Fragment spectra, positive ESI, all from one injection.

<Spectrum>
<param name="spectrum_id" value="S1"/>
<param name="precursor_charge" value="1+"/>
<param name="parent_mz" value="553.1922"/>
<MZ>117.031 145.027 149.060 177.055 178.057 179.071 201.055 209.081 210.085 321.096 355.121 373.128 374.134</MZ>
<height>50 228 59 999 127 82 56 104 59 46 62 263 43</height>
<assignment>"" "" "C9H9O2+" "C10H9O3+" "" "C10H11O3+" "C12H9O3+" "C11H13O4+" "" "C16H17O7+" "" "C20H21O7+" ""</assignment>
</Spectrum>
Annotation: C26H33O13+; most likely C26H32O13 as [M+H]+. No structure assigned. tR 130 s.

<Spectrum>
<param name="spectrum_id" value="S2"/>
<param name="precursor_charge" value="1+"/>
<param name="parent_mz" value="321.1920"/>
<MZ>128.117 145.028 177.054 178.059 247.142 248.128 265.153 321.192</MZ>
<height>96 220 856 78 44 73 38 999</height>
<assignment>"C6H14N3+" "C9H5O2+" "C10H9O3+" "" "" "C14H18NO3+ (C2H7N3 lost)" "" "precursor"</assignment>
</Spectrum>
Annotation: C16H25N4O3+; most likely C16H24N4O3 as [M+H]+. No structure assigned. tR 119 s.
Structure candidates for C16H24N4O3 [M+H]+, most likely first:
  CN=C(N)NCCCCNC(=O)C=Cc1ccc(O)c(OC)c1 (in silico) 0.20
  something else 0.80

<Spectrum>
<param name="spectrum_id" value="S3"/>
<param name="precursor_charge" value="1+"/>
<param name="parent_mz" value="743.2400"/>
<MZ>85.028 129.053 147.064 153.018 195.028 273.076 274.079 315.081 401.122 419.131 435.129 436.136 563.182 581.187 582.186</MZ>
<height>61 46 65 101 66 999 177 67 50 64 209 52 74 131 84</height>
<assignment>"C4H5O2+" "" "" "C7H5O4+" "C9H7O5+" "C15H13O5+" "" "" "C21H21O8+" "" "C21H23O10+" "" "C20H35O18+" "C27H33O14+" ""</assignment>
</Spectrum>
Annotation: C33H43O19+; most likely C33H42O19 as [M+H]+. No structure assigned. tR 128 s.

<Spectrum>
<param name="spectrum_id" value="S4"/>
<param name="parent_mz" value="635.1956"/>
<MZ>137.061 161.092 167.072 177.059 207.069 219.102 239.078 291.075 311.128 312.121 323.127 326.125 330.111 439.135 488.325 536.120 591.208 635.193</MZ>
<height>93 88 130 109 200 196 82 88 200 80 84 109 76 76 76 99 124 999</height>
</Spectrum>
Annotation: No annotation. tR 139 s.

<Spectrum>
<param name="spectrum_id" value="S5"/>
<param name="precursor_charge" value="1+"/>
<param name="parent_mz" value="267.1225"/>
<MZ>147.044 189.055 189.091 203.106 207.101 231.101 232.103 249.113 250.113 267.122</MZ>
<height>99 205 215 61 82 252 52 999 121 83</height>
<assignment>"C9H7O2+" "C11H9O3+ (C3H10O2 lost)" "C12H13O2+ (C2H6O3 lost)" "C13H15O2+ (CH2O2 + H2O lost)" "C12H15O3+ (C2H4O2 lost)" "C14H15O3+ (2 H2O lost)" "" "C14H17O4+ (H2O lost)" "" "precursor"</assignment>
</Spectrum>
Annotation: C14H19O5+; most likely C14H18O5 as [M+H]+. No structure assigned. tR 128 s.
Structure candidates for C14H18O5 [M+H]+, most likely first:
  CC(C)(O)C1Cc2c(ccc(CCC(=O)O)c2O)O1 0.11
  CC(C)(O)C1Cc2ccc(CCC(=O)O)c(O)c2O1 0.09
  CC(C)(O)C1Cc2cc(CCC(=O)O)c(O)cc2O1 (in silico) 0.04
  something else 0.76

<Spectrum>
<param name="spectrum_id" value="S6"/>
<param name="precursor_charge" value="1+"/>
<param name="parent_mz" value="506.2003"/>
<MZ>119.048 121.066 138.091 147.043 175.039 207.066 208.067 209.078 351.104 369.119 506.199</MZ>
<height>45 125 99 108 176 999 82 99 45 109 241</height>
<assignment>"C8H7O+" "" "C8H12NO+" "C9H7O2+" "C10H7O3+" "C11H11O4+" "" "" "" "C20H19NO6+•" "precursor"</assignment>
</Spectrum>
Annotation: C25H32NO10+; most likely C25H31NO10 as [M+H]+. No structure assigned. tR 137 s.
Structure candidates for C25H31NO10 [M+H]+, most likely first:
  COc1cc(C=CC(=O)OCC2OC(Oc3ccc(CCN)cc3)C(O)C(O)C2O)cc(OC)c1O (in silico) 0.19
  something else 0.81

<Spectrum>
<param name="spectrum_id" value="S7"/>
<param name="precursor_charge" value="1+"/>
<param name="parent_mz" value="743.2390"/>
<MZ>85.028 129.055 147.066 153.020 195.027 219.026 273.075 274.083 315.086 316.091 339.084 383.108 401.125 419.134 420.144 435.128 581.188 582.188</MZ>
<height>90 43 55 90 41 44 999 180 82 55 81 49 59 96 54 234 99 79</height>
<assignment>"C4H5O2+" "C6H9O3+" "" "" "" "" "C15H13O5+" "C15H14O5+•" "C17H15O6+" "" "" "" "" "C21H23O9+" "" "C21H23O10+" "C27H33O14+" ""</assignment>
</Spectrum>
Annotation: C33H43O19+; most likely C33H42O19 as [M+H]+. No structure assigned. tR 123 s.

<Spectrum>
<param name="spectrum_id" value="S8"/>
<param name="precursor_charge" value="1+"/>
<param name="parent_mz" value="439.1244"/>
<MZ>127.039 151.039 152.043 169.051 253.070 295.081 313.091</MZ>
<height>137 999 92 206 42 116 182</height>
<assignment>"C6H7O3+" "C8H7O3+" "" "" "C12H13O6+" "C14H15O7+" "C14H17O8+"</assignment>
</Spectrum>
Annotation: C20H23O11+; most likely C20H22O11 as [M+H]+. No structure assigned. Class: Tannins. tR 125 s.
Structure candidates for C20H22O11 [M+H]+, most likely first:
  COc1cc(C(=O)OCC2OC(Oc3cc(O)cc(O)c3)C(O)C(O)C2O)ccc1O 0.24
  COc1cc(C(=O)OCC2OC(Oc3c(C)occc3=O)C(O)C(O)C2O)ccc1O (in silico) 0.15
  something else 0.61

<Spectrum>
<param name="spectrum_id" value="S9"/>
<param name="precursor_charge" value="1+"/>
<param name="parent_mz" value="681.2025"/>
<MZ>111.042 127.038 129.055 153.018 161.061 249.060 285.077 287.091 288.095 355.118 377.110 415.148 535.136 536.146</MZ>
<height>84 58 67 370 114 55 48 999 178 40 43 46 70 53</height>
<assignment>"" "C6H7O3+" "C6H9O3+" "C7H5O4+" "" "C9H13O8+" "" "C16H15O5+" "" "C20H19O6+" "" "" "" ""</assignment>
</Spectrum>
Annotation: C31H37O17+; most likely C31H36O17 as [M+H]+. No structure assigned. tR 234 s.
Structure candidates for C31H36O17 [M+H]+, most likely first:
  COc1ccc(C2CC(=O)c3c(O)cc(OC4OC(COC(=O)CC(=O)O)C(O)C(O)C4OC4OC(C)C(O)C(O)C4O)cc3O2)cc1 (in silico) 0.14
  something else 0.86

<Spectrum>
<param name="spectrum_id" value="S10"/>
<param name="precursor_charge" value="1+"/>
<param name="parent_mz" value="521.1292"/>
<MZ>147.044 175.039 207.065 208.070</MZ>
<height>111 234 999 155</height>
<assignment>"C9H7O2+" "C10H7O3+" "C11H11O4+" ""</assignment>
</Spectrum>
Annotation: Ion formula C24H25O13+; adduct and structure open. tR 172 s.

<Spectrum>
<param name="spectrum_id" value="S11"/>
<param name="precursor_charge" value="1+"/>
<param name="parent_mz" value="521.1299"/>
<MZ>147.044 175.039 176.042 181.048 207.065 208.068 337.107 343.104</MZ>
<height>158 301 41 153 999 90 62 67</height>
<assignment>"C9H7O2+" "C10H7O3+" "" "C9H9O4+" "C11H11O4+" "" "C20H17O5+" ""</assignment>
</Spectrum>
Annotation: Ion formula C24H25O13+; adduct and structure open. tR 177 s.

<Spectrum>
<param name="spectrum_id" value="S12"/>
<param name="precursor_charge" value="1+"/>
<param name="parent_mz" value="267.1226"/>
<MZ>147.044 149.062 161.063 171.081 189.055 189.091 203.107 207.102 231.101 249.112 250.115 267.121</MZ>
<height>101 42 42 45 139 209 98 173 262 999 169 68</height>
<assignment>"C9H7O2+" "" "" "" "" "C12H13O2+ (C2H6O3 lost)" "C13H15O2+ (CH2O2 + H2O lost)" "C12H15O3+ (C2H4O2 lost)" "C14H15O3+ (2 H2O lost)" "C14H17O4+ (H2O lost)" "" "precursor"</assignment>
</Spectrum>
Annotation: C14H19O5+; most likely C14H18O5 as [M+H]+. No structure assigned. tR 127 s.
Structure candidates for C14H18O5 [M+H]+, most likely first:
  CC(C)(O)C1Cc2c(ccc(CCC(=O)O)c2O)O1 0.11
  CC(C)(O)C1Cc2ccc(CCC(=O)O)c(O)c2O1 0.09
  CC(C)(O)C1Cc2cc(CCC(=O)O)c(O)cc2O1 (in silico) 0.04
  something else 0.76

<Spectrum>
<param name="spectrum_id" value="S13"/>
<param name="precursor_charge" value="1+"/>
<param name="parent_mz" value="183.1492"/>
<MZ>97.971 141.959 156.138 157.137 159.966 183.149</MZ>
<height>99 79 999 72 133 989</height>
<assignment>"" "" "C9H18NO+ (HCN lost)" "" "" "precursor"</assignment>
</Spectrum>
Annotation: C10H19N2O+; most likely C10H18N2O as [M+H]+. No structure assigned. tR 174 s.

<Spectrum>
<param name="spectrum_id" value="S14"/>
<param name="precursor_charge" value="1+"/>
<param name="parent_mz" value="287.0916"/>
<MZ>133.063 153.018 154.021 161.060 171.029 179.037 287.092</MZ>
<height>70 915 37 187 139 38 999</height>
<assignment>"" "C7H5O4+" "" "C10H9O2+" "C7H7O5+" "" "precursor"</assignment>
</Spectrum>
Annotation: [M+H]+ of isosakuranetin (C16H14O5); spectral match. COc1ccc(C2CC(=O)c3c(O)cc(O)cc3O2)cc1 Isomers are not excluded. tR 215 s.

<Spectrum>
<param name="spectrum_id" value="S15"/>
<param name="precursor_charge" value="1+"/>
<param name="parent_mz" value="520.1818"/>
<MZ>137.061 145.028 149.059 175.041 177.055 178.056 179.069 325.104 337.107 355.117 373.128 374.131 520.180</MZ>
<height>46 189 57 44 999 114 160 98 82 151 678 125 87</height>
<assignment>"C8H9O2+" "C9H5O2+" "C9H9O2+" "" "C10H9O3+" "" "" "" "C20H17O5+" "C20H19O6+" "C20H21O7+" "" "precursor"</assignment>
</Spectrum>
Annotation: Ion formula C25H30NO11+; adduct and structure open. tR 133 s.

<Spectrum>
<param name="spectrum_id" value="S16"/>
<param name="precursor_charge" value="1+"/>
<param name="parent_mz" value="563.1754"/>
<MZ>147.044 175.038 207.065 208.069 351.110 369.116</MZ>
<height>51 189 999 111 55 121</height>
<assignment>"C9H7O2+" "C10H7O3+" "C11H11O4+" "" "" ""</assignment>
</Spectrum>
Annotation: C27H31O13+; most likely C27H30O13 as [M+H]+. No structure assigned. tR 202 s.

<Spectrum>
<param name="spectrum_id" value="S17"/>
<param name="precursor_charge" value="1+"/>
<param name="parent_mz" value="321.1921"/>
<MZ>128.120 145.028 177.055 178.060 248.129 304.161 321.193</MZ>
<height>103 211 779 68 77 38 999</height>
<assignment>"" "C9H5O2+" "C10H9O3+" "" "C14H18NO3+ (C2H7N3 lost)" "" "precursor"</assignment>
</Spectrum>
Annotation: C16H25N4O3+; most likely C16H24N4O3 as [M+H]+. No structure assigned. Class: Cinnamic acids and derivatives. tR 120 s.
Structure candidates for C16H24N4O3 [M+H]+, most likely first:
  CN=C(N)NCCCCNC(=O)C=Cc1ccc(O)c(OC)c1 (in silico) 0.20
  something else 0.80

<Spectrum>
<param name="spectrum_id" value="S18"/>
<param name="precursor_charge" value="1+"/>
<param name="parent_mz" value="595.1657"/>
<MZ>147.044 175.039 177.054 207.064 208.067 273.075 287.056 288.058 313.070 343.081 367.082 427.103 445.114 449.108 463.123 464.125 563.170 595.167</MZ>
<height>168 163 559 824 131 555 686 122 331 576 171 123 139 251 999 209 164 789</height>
<assignment>"C9H7O2+" "C10H7O3+" "C10H9O3+" "" "" "C15H13O5+" "" "" "C17H13O6+" "C18H15O7+" "C20H15O7+" "C22H19O9+" "" "C21H21O11+" "C22H23O11+" "" "" "precursor"</assignment>
</Spectrum>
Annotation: Ion formula C27H31O15+; adduct and structure open. tR 147 s.

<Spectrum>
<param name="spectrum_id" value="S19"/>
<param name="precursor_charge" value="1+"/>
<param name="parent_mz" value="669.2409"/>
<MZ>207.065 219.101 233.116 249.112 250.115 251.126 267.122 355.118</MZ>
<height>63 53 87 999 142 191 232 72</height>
<assignment>"C11H11O4+" "C13H15O3+" "" "C14H17O4+" "" "" "C14H19O5+" "C20H19O6+"</assignment>
</Spectrum>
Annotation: Ion formula C31H41O16+; adduct and structure open. tR 171 s.

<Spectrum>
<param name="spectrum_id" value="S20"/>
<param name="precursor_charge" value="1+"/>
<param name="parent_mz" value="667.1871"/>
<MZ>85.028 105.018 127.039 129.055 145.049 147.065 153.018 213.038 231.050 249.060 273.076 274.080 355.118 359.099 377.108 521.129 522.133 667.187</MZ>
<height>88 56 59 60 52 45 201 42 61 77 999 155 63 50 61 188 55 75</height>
<assignment>"C4H5O2+" "C3H5O4+" "C6H7O3+" "C6H9O3+" "C6H9O4+" "C6H11O4+" "C7H5O4+" "" "C9H11O7+" "C9H13O8+" "C15H13O5+" "" "C20H19O6+" "" "C15H21O11+" "C24H25O13+" "" "precursor"</assignment>
</Spectrum>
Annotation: Ion formula C30H35O17+; adduct and structure open. tR 188 s.

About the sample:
Organism: Citrus sinensis
Mass spectrometer: maXis 4G
Preparation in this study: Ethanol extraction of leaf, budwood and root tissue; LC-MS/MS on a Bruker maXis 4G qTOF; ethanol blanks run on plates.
Setting: orchard grove
Disease rating: 1
Health: Non-Survivor
Material: Budwood
Strain: Ruby Red scion
Genotype: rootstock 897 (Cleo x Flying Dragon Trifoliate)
Extract: ethanol
Dataset: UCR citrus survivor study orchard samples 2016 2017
